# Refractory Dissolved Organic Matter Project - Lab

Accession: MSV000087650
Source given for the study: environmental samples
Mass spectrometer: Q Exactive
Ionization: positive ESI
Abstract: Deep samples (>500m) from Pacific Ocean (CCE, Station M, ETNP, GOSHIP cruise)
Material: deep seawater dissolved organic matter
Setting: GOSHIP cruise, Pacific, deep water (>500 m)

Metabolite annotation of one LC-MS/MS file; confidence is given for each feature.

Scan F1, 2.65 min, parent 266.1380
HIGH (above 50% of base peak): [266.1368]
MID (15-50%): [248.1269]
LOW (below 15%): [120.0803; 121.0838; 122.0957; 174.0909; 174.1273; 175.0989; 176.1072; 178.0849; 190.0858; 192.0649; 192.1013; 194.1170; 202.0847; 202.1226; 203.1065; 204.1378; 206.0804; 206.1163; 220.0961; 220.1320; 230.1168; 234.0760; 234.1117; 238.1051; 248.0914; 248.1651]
Composition C14H20NO4+; not identified further. Confidence 1.00.
Assigned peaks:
  m/z 120.0803 C8H10N+
  m/z 174.1273 C12H16N+ loss of C2H4O4
  m/z 178.0849 C10H12NO2+ loss of C4H8O2
  m/z 192.1013 C11H14NO2+ loss of C3H6O2
  m/z 194.1170 C11H16NO2+ loss of C3H4O2
  m/z 202.1226 C13H16NO+ loss of CH2O2 + H2O
  m/z 203.1065 C13H15O2+ loss of CH5NO2
  m/z 206.0804 C11H12NO3+ loss of C3H8O
  m/z 206.1163 C12H16NO2+ loss of C2H4O2
  m/z 220.0961 C12H14NO3+ loss of C2H6O
  m/z 220.1320 C13H18NO2+ loss of CH2O2
  m/z 230.1168 C14H16NO2+ loss of 2 H2O
  m/z 234.1117 C13H16NO3+ loss of CH4O
  m/z 248.1269 C14H18NO3+ loss of H2O
  m/z 266.1368 C14H20NO4+ precursor

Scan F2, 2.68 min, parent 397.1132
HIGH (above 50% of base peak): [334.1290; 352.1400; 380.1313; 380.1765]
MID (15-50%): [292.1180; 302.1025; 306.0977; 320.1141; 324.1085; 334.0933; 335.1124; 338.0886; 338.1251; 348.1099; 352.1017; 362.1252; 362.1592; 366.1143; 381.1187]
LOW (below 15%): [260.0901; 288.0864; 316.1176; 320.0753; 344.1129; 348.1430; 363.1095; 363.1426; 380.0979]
No confident match or formula.

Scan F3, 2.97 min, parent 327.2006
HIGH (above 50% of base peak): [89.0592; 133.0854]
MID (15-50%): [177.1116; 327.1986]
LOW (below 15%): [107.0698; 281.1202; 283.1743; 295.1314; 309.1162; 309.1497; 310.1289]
Composition C14H31O8+; not identified further. Confidence 1.00.
Assigned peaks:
  m/z 89.0592 C4H9O2+
  m/z 107.0698 C4H11O3+
  m/z 133.0854 C6H13O3+
  m/z 177.1116 C8H17O4+
  m/z 327.1986 C14H31O8+ precursor

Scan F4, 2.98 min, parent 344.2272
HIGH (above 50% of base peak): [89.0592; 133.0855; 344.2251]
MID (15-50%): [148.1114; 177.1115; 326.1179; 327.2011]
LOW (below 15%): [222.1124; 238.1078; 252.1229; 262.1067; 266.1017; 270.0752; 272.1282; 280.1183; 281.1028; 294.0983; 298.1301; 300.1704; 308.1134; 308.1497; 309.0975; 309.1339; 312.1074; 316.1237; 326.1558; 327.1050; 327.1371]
Composition C14H34NO8+; not identified further. Confidence 1.00.
Assigned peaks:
  m/z 89.0592 C4H9O2+
  m/z 133.0855 C6H13O3+
  m/z 177.1115 C8H17O4+
  m/z 344.2251 C14H34NO8+ precursor

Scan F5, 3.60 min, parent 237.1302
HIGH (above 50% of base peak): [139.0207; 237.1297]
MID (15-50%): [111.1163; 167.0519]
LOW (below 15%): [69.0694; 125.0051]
Composition C14H21OS+; not identified further. Confidence 1.00.
Assigned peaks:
  m/z 69.0694 C5H9+
  m/z 111.1163 C8H15+
  m/z 125.0051 C6H5OS+
  m/z 139.0207 C7H7OS+ loss of C7H14
  m/z 167.0519 C9H11OS+ loss of C5H10
  m/z 237.1297 C14H21OS+ precursor

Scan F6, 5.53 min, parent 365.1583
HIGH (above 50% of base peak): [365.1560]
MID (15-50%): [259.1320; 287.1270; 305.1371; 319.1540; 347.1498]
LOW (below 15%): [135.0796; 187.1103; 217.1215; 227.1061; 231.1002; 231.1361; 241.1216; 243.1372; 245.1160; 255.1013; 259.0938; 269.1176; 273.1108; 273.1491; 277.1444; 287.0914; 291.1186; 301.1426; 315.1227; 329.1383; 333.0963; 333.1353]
Ion C19H25O7+, likely [M+H]+ of C19H24O7; structure open. Confidence 0.94.
Assigned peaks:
  m/z 135.0796 C9H11O+
  m/z 187.1103 C13H15O+
  m/z 217.1215 C14H17O2+
  m/z 227.1061 C15H15O2+
  m/z 231.1002 C14H15O3+
  m/z 231.1361 C15H19O2+
  m/z 241.1216 C16H17O2+
  m/z 243.1372 C16H19O2+
  m/z 245.1160 C15H17O3+
  m/z 255.1013 C16H15O3+
  m/z 259.1320 C16H19O3+
  m/z 273.1108 C16H17O4+ loss of C3H8O3
  m/z 287.1270 C17H19O4+ loss of C2H6O3
  m/z 301.1426 C18H21O4+ loss of CH2O2 + H2O
  m/z 305.1371 C17H21O5+ loss of C2H4O2
  m/z 365.1560 C19H25O7+ precursor

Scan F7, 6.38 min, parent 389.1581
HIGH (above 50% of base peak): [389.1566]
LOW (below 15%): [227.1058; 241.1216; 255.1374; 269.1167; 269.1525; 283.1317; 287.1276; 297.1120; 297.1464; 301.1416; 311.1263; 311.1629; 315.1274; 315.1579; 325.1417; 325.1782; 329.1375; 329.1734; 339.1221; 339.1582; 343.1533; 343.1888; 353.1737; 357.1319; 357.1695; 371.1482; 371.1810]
Composition C21H25O7+; not identified further. Confidence 1.00.
Assigned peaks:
  m/z 227.1058 C15H15O2+
  m/z 241.1216 C16H17O2+
  m/z 255.1374 C17H19O2+
  m/z 269.1167 C17H17O3+
  m/z 269.1525 C18H21O2+
  m/z 283.1317 C18H19O3+
  m/z 297.1464 C19H21O3+ loss of C2H4O4
  m/z 301.1416 C18H21O4+ loss of C3H4O3
  m/z 311.1263 C19H19O4+ loss of C2H6O3
  m/z 311.1629 C20H23O3+ loss of CH2O4
  m/z 315.1579 C19H23O4+ loss of C2H2O3
  m/z 325.1417 C20H21O4+ loss of CH2O2 + H2O
  m/z 329.1375 C19H21O5+ loss of C2H4O2
  m/z 343.1533 C20H23O5+ loss of CH2O2
  m/z 357.1319 C20H21O6+ loss of CH4O
  m/z 371.1482 C21H23O6+ loss of H2O
  m/z 389.1566 C21H25O7+ precursor

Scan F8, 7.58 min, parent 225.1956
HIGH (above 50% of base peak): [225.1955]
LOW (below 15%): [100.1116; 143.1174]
[M+H]+ of C13H24N2O: Dicyclohexylurea, O=C(NC1CCCCC1)NC1CCCCC1. Likely class: Organic carbonic acids and derivatives. Confidence 0.94.
Assigned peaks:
  m/z 100.1116 C6H14N+
  m/z 143.1174 C7H15N2O+ loss of C6H10
  m/z 225.1955 C13H25N2O+ precursor
Chance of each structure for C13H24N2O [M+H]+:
  Dicyclohexylurea, O=C(NC1CCCCC1)NC1CCCCC1: 0.94
  none of these: 0.06
